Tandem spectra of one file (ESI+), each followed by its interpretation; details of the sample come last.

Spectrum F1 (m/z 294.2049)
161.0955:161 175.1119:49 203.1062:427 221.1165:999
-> Composition C17H28NO3+; not identified further. RT 9.6 min.
Peak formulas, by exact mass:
  161.0955 C11H13O+
  175.1119 C12H15O+
  221.1165 C13H17O3+ loss of C4H11N

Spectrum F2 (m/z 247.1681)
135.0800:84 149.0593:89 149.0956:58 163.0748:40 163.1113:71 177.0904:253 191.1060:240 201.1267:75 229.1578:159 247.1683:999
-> Composition C16H23O2+; not identified further. RT 9.6 min.
Peak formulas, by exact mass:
  135.0800 C9H11O+
  149.0593 C9H9O2+ loss of C7H14
  149.0956 C10H13O+ loss of C6H10O
  163.0748 C10H11O2+ loss of C6H12
  163.1113 C11H15O+ loss of C5H8O
  177.0904 C11H13O2+ loss of C5H10
  191.1060 C12H15O2+ loss of C4H8
  201.1267 C14H17O+ loss of C2H6O
  229.1578 C16H21O+ loss of H2O
  247.1683 precursor

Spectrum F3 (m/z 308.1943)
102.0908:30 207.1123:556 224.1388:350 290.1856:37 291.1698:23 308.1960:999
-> Composition C16H26N3O3+; not identified further. RT 9.7 min.
Peak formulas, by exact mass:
  102.0908 C5H12NO+
  207.1123 C11H15N2O2+
  224.1388 C11H18N3O2+ loss of C5H8O
  290.1856 C16H24N3O2+ loss of H2O
  291.1698 C16H23N2O3+ loss of NH3
  308.1960 precursor

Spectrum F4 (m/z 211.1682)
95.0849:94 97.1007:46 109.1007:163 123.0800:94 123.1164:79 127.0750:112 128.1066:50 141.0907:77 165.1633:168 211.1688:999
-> C13H23O2+; most likely C13H22O2 as [M+H]+. No structure assigned. RT 9.7 min.
Structure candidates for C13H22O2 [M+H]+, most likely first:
  2-heptyl-3,4-dimethyl-2H-furan-5-one, CCCCCCCC1OC(=O)C(C)=C1C: 0.17
  5-methyl-3-(5-methylheptyl)furan-2(5H)-one, CCC(C)CCCCC1=CC(C)OC1=O: 0.04
  3-nonylideneoxolan-2-one, CCCCCCCCC=C1CCOC1=O: 0.03
  none of these: 0.76
Peak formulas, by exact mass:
  95.0849 C7H11+
  97.1007 C7H13+
  109.1007 C8H13+
  123.0800 C8H11O+ loss of C5H12O
  123.1164 C9H15+ loss of C4H8O2
  127.0750 C7H11O2+ loss of C6H12
  141.0907 C8H13O2+ loss of C5H10
  165.1633 C12H21+ loss of CH2O2
  211.1688 precursor

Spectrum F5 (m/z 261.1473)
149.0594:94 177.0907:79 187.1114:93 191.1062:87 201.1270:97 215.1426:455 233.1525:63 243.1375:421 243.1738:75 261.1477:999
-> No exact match. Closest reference: parthenolide, C=C1C(=O)OC2C1CCC(C)=CCCC1(C)OC21 ([M+H-H2O]+ 231.1380), shifted by +30.0106 (+CH2O). (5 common, 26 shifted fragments) Ion formula C16H21O3+. Treat the relationship as a lead only. RT 9.7 min.
Peak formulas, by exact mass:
  149.0594 C9H9O2+
  177.0907 C11H13O2+ loss of C5H8O
  187.1114 C13H15O+ loss of C3H6O2
  191.1062 C12H15O2+ loss of C4H6O
  201.1270 C14H17O+ loss of C2H4O2
  215.1426 C15H19O+ loss of CH2O2
  233.1525 C15H21O2+ loss of CO
  243.1375 C16H19O2+ loss of H2O
  261.1477 precursor

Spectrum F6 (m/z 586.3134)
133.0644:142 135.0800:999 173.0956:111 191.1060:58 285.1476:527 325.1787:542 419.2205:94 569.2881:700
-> Composition C36H44NO6+; not identified further. Likely class: Benzene and substituted derivatives. RT 9.7 min.
Peak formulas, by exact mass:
  133.0644 C9H9O+
  135.0800 C9H11O+
  173.0956 C12H13O+
  191.1060 C12H15O2+
  285.1476 C18H21O3+
  325.1787 C21H25O3+
  419.2205 C27H31O4+
  569.2881 C36H41O6+ loss of NH3

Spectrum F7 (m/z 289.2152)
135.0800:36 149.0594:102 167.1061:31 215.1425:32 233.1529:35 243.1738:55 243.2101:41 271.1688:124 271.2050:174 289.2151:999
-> Composition C19H29O2+; not identified further. RT 9.8 min.
Peak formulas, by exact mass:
  135.0800 C9H11O+
  149.0594 C9H9O2+
  167.1061 C10H15O2+
  215.1425 C15H19O+ loss of C4H10O
  233.1529 C15H21O2+ loss of C4H8
  243.1738 C17H23O+ loss of C2H6O
  243.2101 C18H27+ loss of CH2O2
  271.2050 C19H27O+ loss of H2O
  289.2151 precursor

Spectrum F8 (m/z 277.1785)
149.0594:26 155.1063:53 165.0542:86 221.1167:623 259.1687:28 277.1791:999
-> Composition C17H25O3+; not identified further. RT 9.9 min.
Peak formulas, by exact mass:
  149.0594 C9H9O2+
  155.1063 C9H15O2+
  165.0542 C9H9O3+
  221.1167 C13H17O3+ loss of C4H8
  259.1687 C17H23O2+ loss of H2O
  277.1791 precursor

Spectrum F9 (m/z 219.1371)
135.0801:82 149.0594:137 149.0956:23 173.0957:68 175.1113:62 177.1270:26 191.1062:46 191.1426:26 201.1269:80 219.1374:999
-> Composition C14H19O2+; not identified further. RT 10.0 min.
Peak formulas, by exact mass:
  135.0801 C9H11O+ loss of C5H8O
  149.0594 C9H9O2+ loss of C5H10
  149.0956 C10H13O+ loss of C4H6O
  173.0957 C12H13O+ loss of C2H6O
  175.1113 C12H15O+ loss of C2H4O
  177.1270 C12H17O+ loss of C2H2O
  191.1062 C12H15O2+ loss of C2H4
  191.1426 C13H19O+ loss of CO
  201.1269 C14H17O+ loss of H2O
  219.1374 precursor

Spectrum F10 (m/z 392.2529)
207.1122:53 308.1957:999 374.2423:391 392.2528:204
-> C21H34N3O4+; most likely C21H33N3O4 as [M+H]+. No structure assigned. Likely class: Benzene and substituted derivatives. RT 10.1 min.
Structure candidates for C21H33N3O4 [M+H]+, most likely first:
  CC(C)(C)C(=O)Nc1cc(NC(=O)C(C)(C)C)c(O)c(NC(=O)C(C)(C)C)c1 (in silico): 0.04
  CC(C)CC(=O)Nc1cc(NC(=O)CC(C)C)c(O)c(NC(=O)CC(C)C)c1 (in silico): 0.04
  CCCCC(=O)Nc1cc(NC(=O)CCCC)c(O)c(NC(=O)CCCC)c1 (in silico): 0.03
  none of these: 0.89
Peak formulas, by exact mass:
  207.1122 C11H15N2O2+
  308.1957 C16H26N3O3+ loss of C5H8O
  374.2423 C21H32N3O3+ loss of H2O
  392.2528 precursor

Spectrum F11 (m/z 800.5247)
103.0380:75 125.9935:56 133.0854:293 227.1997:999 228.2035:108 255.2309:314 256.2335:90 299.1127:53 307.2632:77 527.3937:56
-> C42H70N7O8+; most likely C21H33N3O4 as [2M+NH4]+. No structure assigned. Likely class: Benzene and substituted derivatives. Another ion of the same compound would help confirm this. RT 10.1 min.
Peak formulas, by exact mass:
  103.0380 C4H7O3+
  125.9935 C3N3O3+
  227.1997 C14H27O2+
  255.2309 C16H31O2+
  307.2632 C20H35O2+

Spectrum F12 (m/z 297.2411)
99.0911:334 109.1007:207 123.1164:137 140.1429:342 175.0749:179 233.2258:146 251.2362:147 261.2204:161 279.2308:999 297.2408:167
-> Composition C18H33O3+; not identified further. RT 10.2 min.
Peak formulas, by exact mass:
  109.1007 C8H13+
  123.1164 C9H15+
  233.2258 C17H29+ loss of CH2O2 + H2O
  251.2362 C17H31O+ loss of CH2O2
  261.2204 C18H29O+ loss of 2 H2O
  279.2308 C18H31O2+ loss of H2O
  297.2408 precursor

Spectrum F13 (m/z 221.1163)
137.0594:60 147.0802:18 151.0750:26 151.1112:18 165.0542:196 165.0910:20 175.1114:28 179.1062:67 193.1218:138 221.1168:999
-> Composition C13H17O3+; not identified further. RT 10.3 min.
Peak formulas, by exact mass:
  137.0594 C8H9O2+ loss of C5H8O
  147.0802 C10H11O+ loss of C3H6O2
  151.0750 C9H11O2+ loss of C4H6O
  151.1112 C10H15O+ loss of C3H2O2
  165.0542 C9H9O3+ loss of C4H8
  165.0910 C10H13O2+ loss of C3H4O
  175.1114 C12H15O+ loss of CH2O2
  179.1062 C11H15O2+ loss of C2H2O
  193.1218 C12H17O2+ loss of CO
  221.1168 precursor

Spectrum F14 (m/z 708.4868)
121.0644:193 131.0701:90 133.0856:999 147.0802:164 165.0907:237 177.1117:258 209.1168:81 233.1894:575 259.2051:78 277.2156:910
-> C36H70NO12+; most likely C36H66O12 as [M+NH4]+. No structure assigned. RT 10.4 min.
Structure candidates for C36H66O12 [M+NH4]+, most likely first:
  Octoxynol-11, CC(C)(C)CC(C)(C)c1ccc(OCCOCCOCCOCCOCCOCCOCCOCCOCCOCCOCCO)cc1: 0.44
  CCCCCCCCc1ccc(OCCOCCOCCOCCOCCOCCOCCOCCOCCOCCOCCO)cc1: 0.20
  none of these: 0.36
Peak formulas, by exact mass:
  121.0644 C8H9O+
  131.0701 C6H11O3+
  133.0856 C6H13O3+
  147.0802 C10H11O+
  165.0907 C10H13O2+
  177.1117 C8H17O4+
  209.1168 C12H17O3+
  233.1894 C16H25O+
  259.2051 C18H27O+
  277.2156 C18H29O2+

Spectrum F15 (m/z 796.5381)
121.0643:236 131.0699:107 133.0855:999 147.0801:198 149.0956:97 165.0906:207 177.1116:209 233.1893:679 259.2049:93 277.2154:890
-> C40H78NO14+; most likely C40H74O14 as [M+NH4]+. No structure assigned. RT 10.4 min.
Structure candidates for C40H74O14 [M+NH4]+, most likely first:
  Triton X-100.13, CC(C)(C)CC(C)(C)c1ccc(OCCOCCOCCOCCOCCOCCOCCOCCOCCOCCOCCOCCOCCO)cc1: 0.46
  CCCCCCCCc1ccc(OCCOCCOCCOCCOCCOCCOCCOCCOCCOCCOCCOCCOCCO)cc1: 0.13
  none of these: 0.41
Peak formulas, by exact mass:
  121.0643 C8H9O+
  131.0699 C6H11O3+
  133.0855 C6H13O3+
  147.0801 C10H11O+
  149.0956 C10H13O+
  165.0906 C10H13O2+
  177.1116 C8H17O4+
  233.1893 C16H25O+
  259.2049 C18H27O+
  277.2154 C18H29O2+

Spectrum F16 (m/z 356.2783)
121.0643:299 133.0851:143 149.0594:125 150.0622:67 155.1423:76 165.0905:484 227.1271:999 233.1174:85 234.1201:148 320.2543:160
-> C20H38NO4+; most likely C20H34O4 as [M+NH4]+. No structure assigned. RT 10.5 min.
Structure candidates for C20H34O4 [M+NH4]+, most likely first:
  CC(C)(C)CC(C)(C)c1ccc(OCCOCCOCCO)cc1: 0.62
  CCCCCC(C)(C)c1ccc(OCCOCCOCCO)cc1: 0.06
  none of these: 0.32
Peak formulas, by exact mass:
  121.0643 C8H9O+
  149.0594 C9H9O2+
  155.1423 C10H19O+
  165.0905 C10H13O2+
  227.1271 C12H19O4+

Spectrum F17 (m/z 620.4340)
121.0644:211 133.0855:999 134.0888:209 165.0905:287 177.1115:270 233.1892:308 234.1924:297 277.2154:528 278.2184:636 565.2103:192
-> C32H62NO10+; most likely C32H58O10 as [M+NH4]+. No structure assigned. RT 10.6 min.
Structure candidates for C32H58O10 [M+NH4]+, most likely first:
  Igepal CA, CC(C)(C)CC(C)(C)c1ccc(OCCOCCOCCOCCOCCOCCOCCOCCOCCO)cc1: 0.44
  CCCCCCCCc1ccc(OCCOCCOCCOCCOCCOCCOCCOCCOCCO)cc1: 0.08
  none of these: 0.48
Peak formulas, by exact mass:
  121.0644 C8H9O+
  133.0855 C6H13O3+
  165.0905 C10H13O2+
  177.1115 C8H17O4+
  233.1892 C16H25O+
  277.2154 C18H29O2+

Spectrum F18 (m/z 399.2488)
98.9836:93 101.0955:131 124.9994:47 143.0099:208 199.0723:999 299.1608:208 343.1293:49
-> [M+H]+, C18H39O7P, C(C)CCOCCOP(=O)(OCCOCCCC)OCCOCCCC, Tri(butoxyethyl)phosphate [level 2] No standard was run, so an isomer is possible. Class: Organic acids and derivatives > Organic phosphoric acids and derivatives. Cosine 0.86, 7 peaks. RT 10.7 min.
Peak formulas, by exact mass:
  98.9836 H4O4P+
  101.0955 C6H13O+
  124.9994 C2H6O4P+
  143.0099 C2H8O5P+
  199.0723 C6H16O5P+
  299.1608 C12H28O6P+

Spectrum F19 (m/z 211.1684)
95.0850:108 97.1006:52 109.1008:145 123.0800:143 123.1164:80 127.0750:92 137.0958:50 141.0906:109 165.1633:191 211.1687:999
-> C13H23O2+; most likely C13H22O2 as [M+H]+. No structure assigned. RT 10.7 min.
Structure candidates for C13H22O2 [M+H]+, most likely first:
  2-heptyl-3,4-dimethyl-2H-furan-5-one, CCCCCCCC1OC(=O)C(C)=C1C: 0.18
  5-methyl-3-(5-methylheptyl)furan-2(5H)-one, CCC(C)CCCCC1=CC(C)OC1=O: 0.07
  none of these: 0.75
Peak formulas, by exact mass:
  95.0850 C7H11+
  97.1006 C7H13+
  109.1008 C8H13+
  123.0800 C8H11O+ loss of C5H12O
  123.1164 C9H15+ loss of C4H8O2
  127.0750 C7H11O2+ loss of C6H12
  137.0958 C9H13O+ loss of C4H10O
  141.0906 C8H13O2+ loss of C5H10
  165.1633 C12H21+ loss of CH2O2
  211.1687 precursor

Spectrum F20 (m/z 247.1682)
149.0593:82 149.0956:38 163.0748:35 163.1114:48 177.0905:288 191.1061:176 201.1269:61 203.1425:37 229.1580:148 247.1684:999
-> C16H23O2+; most likely C16H22O2 as [M+H]+. No structure assigned. RT 10.7 min.
Peak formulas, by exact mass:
  149.0593 C9H9O2+ loss of C7H14
  149.0956 C10H13O+ loss of C6H10O
  163.0748 C10H11O2+ loss of C6H12
  163.1114 C11H15O+ loss of C5H8O
  177.0905 C11H13O2+ loss of C5H10
  191.1061 C12H15O2+ loss of C4H8
  201.1269 C14H17O+ loss of C2H6O
  203.1425 C14H19O+ loss of C2H4O
  229.1580 C16H21O+ loss of H2O
  247.1684 precursor

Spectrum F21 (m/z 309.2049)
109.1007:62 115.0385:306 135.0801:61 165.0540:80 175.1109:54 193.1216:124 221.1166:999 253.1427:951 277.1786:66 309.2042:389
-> Composition C18H29O4+; not identified further. RT 10.7 min.
Peak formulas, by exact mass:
  109.1007 C8H13+
  115.0385 C5H7O3+
  135.0801 C9H11O+
  165.0540 C9H9O3+
  175.1109 C12H15O+
  193.1216 C12H17O2+
  221.1166 C13H17O3+ loss of C5H12O
  253.1427 C14H21O4+ loss of C4H8
  277.1786 C17H25O3+ loss of CH4O
  309.2042 precursor

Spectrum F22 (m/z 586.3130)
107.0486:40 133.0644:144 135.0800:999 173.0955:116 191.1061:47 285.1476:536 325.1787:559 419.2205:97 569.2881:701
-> Composition C36H44NO6+; not identified further. Likely class: Benzene and substituted derivatives. RT 10.8 min.
Peak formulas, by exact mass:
  107.0486 C7H7O+
  133.0644 C9H9O+
  135.0800 C9H11O+
  173.0955 C12H13O+
  191.1061 C12H15O2+
  285.1476 C18H21O3+
  325.1787 C21H25O3+
  419.2205 C27H31O4+
  569.2881 C36H41O6+ loss of NH3

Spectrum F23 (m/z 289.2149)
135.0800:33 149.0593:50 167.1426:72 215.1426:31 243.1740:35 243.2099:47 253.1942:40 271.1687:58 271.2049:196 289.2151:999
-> Composition C19H29O2+; not identified further. RT 10.9 min.
Peak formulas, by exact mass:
  135.0800 C9H11O+
  149.0593 C9H9O2+
  167.1426 C11H19O+
  215.1426 C15H19O+ loss of C4H10O
  243.1740 C17H23O+ loss of C2H6O
  243.2099 C18H27+ loss of CH2O2
  253.1942 C19H25+ loss of 2 H2O
  271.2049 C19H27O+ loss of H2O
  289.2151 precursor

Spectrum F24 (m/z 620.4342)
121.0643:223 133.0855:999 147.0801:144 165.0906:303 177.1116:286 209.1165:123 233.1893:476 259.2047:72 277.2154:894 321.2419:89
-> C32H62NO10+; most likely C32H58O10 as [M+NH4]+. No structure assigned. Likely class: Benzene and substituted derivatives. RT 11.0 min.
Structure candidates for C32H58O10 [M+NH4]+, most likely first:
  Igepal CA, CC(C)(C)CC(C)(C)c1ccc(OCCOCCOCCOCCOCCOCCOCCOCCOCCO)cc1: 0.44
  CCCCCCCCc1ccc(OCCOCCOCCOCCOCCOCCOCCOCCOCCO)cc1: 0.14
  none of these: 0.42
Peak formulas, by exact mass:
  121.0643 C8H9O+
  133.0855 C6H13O3+
  147.0801 C10H11O+
  165.0906 C10H13O2+
  177.1116 C8H17O4+
  209.1165 C12H17O3+
  233.1893 C16H25O+
  259.2047 C18H27O+
  277.2154 C18H29O2+
  321.2419 C20H33O3+

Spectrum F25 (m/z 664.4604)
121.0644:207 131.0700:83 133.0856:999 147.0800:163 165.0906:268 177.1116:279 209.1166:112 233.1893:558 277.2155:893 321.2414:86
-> C34H66NO11+; most likely C34H62O11 as [M+NH4]+. No structure assigned. Likely class: Benzene and substituted derivatives. RT 11.0 min.
Structure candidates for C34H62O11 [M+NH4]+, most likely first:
  Oxtoxynol-10, CC(C)(C)CC(C)(C)c1ccc(OCCOCCOCCOCCOCCOCCOCCOCCOCCOCCO)cc1: 0.47
  CCCCCCCCc1ccc(OCCOCCOCCOCCOCCOCCOCCOCCOCCOCCO)cc1: 0.09
  CCCCCC(C)(C)c1ccc(OCCOCCOCCOCCOCCOCCOCCOCCOCCOCCO)cc1: 0.03
  none of these: 0.41
Peak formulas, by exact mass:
  121.0644 C8H9O+
  131.0700 C6H11O3+
  133.0856 C6H13O3+
  147.0800 C10H11O+
  165.0906 C10H13O2+
  177.1116 C8H17O4+
  209.1166 C12H17O3+
  233.1893 C16H25O+
  277.2155 C18H29O2+
  321.2414 C20H33O3+

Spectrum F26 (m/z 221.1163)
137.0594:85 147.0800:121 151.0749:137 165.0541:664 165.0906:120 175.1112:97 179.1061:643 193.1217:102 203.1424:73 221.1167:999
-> Composition C13H17O3+; not identified further. RT 11.3 min.
Peak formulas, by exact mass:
  137.0594 C8H9O2+ loss of C5H8O
  147.0800 C10H11O+ loss of C3H6O2
  151.0749 C9H11O2+ loss of C4H6O
  165.0541 C9H9O3+ loss of C4H8
  165.0906 C10H13O2+ loss of C3H4O
  175.1112 C12H15O+ loss of CH2O2
  179.1061 C11H15O2+ loss of C2H2O
  193.1217 C12H17O2+ loss of CO
  221.1167 precursor

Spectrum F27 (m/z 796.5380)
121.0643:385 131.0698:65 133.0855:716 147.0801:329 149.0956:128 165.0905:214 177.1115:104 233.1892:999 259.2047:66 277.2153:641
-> C40H78NO14+; most likely C40H74O14 as [M+NH4]+. No structure assigned. RT 11.5 min.
Structure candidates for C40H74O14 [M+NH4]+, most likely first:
  Triton X-100.13, CC(C)(C)CC(C)(C)c1ccc(OCCOCCOCCOCCOCCOCCOCCOCCOCCOCCOCCOCCOCCO)cc1: 0.46
  CCCCCCCCc1ccc(OCCOCCOCCOCCOCCOCCOCCOCCOCCOCCOCCOCCOCCO)cc1: 0.13
  none of these: 0.41
Peak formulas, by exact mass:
  121.0643 C8H9O+
  131.0698 C6H11O3+
  133.0855 C6H13O3+
  147.0801 C10H11O+
  149.0956 C10H13O+
  165.0905 C10H13O2+
  177.1115 C8H17O4+
  233.1892 C16H25O+
  259.2047 C18H27O+
  277.2153 C18H29O2+

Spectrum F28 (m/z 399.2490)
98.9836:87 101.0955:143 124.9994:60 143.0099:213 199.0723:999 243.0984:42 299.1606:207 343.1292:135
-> Tentative: Tri(butoxyethyl)phosphate (C18H39O7P, [M+H]+), O(CCCC)CCOP(=O)(OCCOCCCC)OCCOCCCC, or a close isomer. Class: Organic acids and derivatives / Organic phosphoric acids and derivatives. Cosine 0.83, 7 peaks. RT 11.7 min.
Peak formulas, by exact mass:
  98.9836 H4O4P+
  101.0955 C6H13O+
  124.9994 C2H6O4P+
  143.0099 C2H8O5P+
  199.0723 C6H16O5P+
  243.0984 C8H20O6P+
  299.1606 C12H28O6P+

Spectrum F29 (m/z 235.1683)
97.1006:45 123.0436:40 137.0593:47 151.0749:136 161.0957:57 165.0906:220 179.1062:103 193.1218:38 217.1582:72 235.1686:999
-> C15H23O2+; most likely C15H22O2 as [M+H]+. No structure assigned. Likely class: Organooxygen compounds. RT 11.7 min.
Peak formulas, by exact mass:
  97.1006 C7H13+
  123.0436 C7H7O2+
  137.0593 C8H9O2+ loss of C7H14
  151.0749 C9H11O2+ loss of C6H12
  161.0957 C11H13O+ loss of C4H10O
  165.0906 C10H13O2+ loss of C5H10
  179.1062 C11H15O2+ loss of C4H8
  193.1218 C12H17O2+ loss of C3H6
  217.1582 C15H21O+ loss of H2O
  235.1686 precursor

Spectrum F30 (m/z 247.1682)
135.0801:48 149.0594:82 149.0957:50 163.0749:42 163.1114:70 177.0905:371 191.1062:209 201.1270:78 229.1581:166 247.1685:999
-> Composition C16H23O2+; not identified further. RT 11.7 min.
Structure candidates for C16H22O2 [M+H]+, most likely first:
  3-(4-ethoxyphenyl)-2,2-diethylcyclobutan-1-one, CCOc1ccc(C2CC(=O)C2(CC)CC)cc1: 0.10
  none of these: 0.90
Peak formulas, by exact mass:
  135.0801 C9H11O+
  149.0594 C9H9O2+ loss of C7H14
  149.0957 C10H13O+ loss of C6H10O
  163.0749 C10H11O2+ loss of C6H12
  163.1114 C11H15O+ loss of C5H8O
  177.0905 C11H13O2+ loss of C5H10
  191.1062 C12H15O2+ loss of C4H8
  201.1270 C14H17O+ loss of C2H6O
  229.1581 C16H21O+ loss of H2O
  247.1685 precursor

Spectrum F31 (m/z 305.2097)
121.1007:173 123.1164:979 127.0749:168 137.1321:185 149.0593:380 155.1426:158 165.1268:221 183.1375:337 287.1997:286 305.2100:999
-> Composition C19H29O3+; not identified further. RT 11.8 min.
Peak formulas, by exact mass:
  121.1007 C9H13+
  123.1164 C9H15+
  127.0749 C7H11O2+
  137.1321 C10H17+
  149.0593 C9H9O2+
  155.1426 C10H19O+
  165.1268 C11H17O+
  183.1375 C11H19O2+
  287.1997 C19H27O2+ loss of H2O
  305.2100 precursor

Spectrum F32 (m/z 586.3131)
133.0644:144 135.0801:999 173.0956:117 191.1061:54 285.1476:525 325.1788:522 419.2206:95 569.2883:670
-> Composition C36H44NO6+; not identified further. Likely class: Benzene and substituted derivatives. RT 11.9 min.
Peak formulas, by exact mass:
  133.0644 C9H9O+
  135.0801 C9H11O+
  173.0956 C12H13O+
  191.1061 C12H15O2+
  285.1476 C18H21O3+
  325.1788 C21H25O3+
  419.2206 C27H31O4+
  569.2883 C36H41O6+ loss of NH3

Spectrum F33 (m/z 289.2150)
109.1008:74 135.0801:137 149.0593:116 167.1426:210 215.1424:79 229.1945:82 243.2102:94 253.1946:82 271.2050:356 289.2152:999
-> Composition C19H29O2+; not identified further. RT 12.0 min.
Peak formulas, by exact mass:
  109.1008 C8H13+
  135.0801 C9H11O+
  149.0593 C9H9O2+
  167.1426 C11H19O+
  215.1424 C15H19O+ loss of C4H10O
  229.1945 C17H25+ loss of C2H4O2
  243.2102 C18H27+ loss of CH2O2
  253.1946 C19H25+ loss of 2 H2O
  271.2050 C19H27O+ loss of H2O
  289.2152 precursor

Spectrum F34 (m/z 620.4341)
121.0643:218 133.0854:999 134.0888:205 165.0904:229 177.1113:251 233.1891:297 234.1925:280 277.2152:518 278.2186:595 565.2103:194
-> C32H62NO10+; most likely C32H58O10 as [M+NH4]+. No structure assigned. RT 12.0 min.
Structure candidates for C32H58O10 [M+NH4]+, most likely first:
  Igepal CA, CC(C)(C)CC(C)(C)c1ccc(OCCOCCOCCOCCOCCOCCOCCOCCOCCO)cc1: 0.44
  CCCCCCCCc1ccc(OCCOCCOCCOCCOCCOCCOCCOCCOCCO)cc1: 0.08
  none of these: 0.48
Peak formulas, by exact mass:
  121.0643 C8H9O+
  133.0854 C6H13O3+
  165.0904 C10H13O2+
  177.1113 C8H17O4+
  233.1891 C16H25O+
  277.2152 C18H29O2+

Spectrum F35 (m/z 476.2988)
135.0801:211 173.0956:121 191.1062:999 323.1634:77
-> Composition C27H42NO6+; not identified further. Likely class: Benzene and substituted derivatives. RT 12.0 min.
Peak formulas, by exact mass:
  135.0801 C9H11O+
  173.0956 C12H13O+
  191.1062 C12H15O2+

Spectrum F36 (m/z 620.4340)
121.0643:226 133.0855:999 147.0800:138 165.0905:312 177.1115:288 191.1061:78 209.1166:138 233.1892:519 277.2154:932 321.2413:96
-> C32H62NO10+; most likely C32H58O10 as [M+NH4]+. No structure assigned. Likely class: Benzene and substituted derivatives. RT 12.1 min.
Structure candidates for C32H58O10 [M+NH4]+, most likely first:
  Igepal CA, CC(C)(C)CC(C)(C)c1ccc(OCCOCCOCCOCCOCCOCCOCCOCCOCCO)cc1: 0.44
  CCCCCCCCc1ccc(OCCOCCOCCOCCOCCOCCOCCOCCOCCO)cc1: 0.14
  none of these: 0.42
Peak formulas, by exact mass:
  121.0643 C8H9O+
  133.0855 C6H13O3+
  147.0800 C10H11O+
  165.0905 C10H13O2+
  177.1115 C8H17O4+
  191.1061 C12H15O2+
  209.1166 C12H17O3+
  233.1892 C16H25O+
  277.2154 C18H29O2+
  321.2413 C20H33O3+

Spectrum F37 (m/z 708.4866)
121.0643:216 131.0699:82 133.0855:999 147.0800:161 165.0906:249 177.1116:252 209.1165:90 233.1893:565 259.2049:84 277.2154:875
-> C36H70NO12+; most likely C36H66O12 as [M+NH4]+. No structure assigned. RT 12.1 min.
Structure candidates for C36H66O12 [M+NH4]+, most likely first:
  Octoxynol-11, CC(C)(C)CC(C)(C)c1ccc(OCCOCCOCCOCCOCCOCCOCCOCCOCCOCCOCCO)cc1: 0.44
  CCCCCCCCc1ccc(OCCOCCOCCOCCOCCOCCOCCOCCOCCOCCOCCO)cc1: 0.20
  none of these: 0.36
Peak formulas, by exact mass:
  121.0643 C8H9O+
  131.0699 C6H11O3+
  133.0855 C6H13O3+
  147.0800 C10H11O+
  165.0906 C10H13O2+
  177.1116 C8H17O4+
  209.1165 C12H17O3+
  233.1893 C16H25O+
  259.2049 C18H27O+
  277.2154 C18H29O2+

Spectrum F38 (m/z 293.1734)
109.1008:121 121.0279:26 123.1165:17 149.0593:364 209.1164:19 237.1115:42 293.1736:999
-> Composition C17H25O4+; not identified further. RT 12.2 min.
Peak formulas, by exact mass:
  109.1008 C8H13+
  121.0279 C7H5O2+
  123.1165 C9H15+
  149.0593 C9H9O2+
  209.1164 C12H17O3+ loss of C5H8O
  237.1115 C13H17O4+ loss of C4H8
  293.1736 precursor

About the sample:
Source: Homo sapiens
Mass spectrometer: LTQ Orbitrap Velos
Preparation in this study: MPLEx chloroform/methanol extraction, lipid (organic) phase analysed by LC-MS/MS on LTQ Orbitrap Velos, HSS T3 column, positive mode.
This injection: material: primary human microvascular endothelial cells; time: 24 h; treatment: icMERS-CoV infection; method: lipidomics, positive mode, HSS T3 column, LTQ Orbitrap Velos; extract: MPLEx chloroform phase (lipids)
Title: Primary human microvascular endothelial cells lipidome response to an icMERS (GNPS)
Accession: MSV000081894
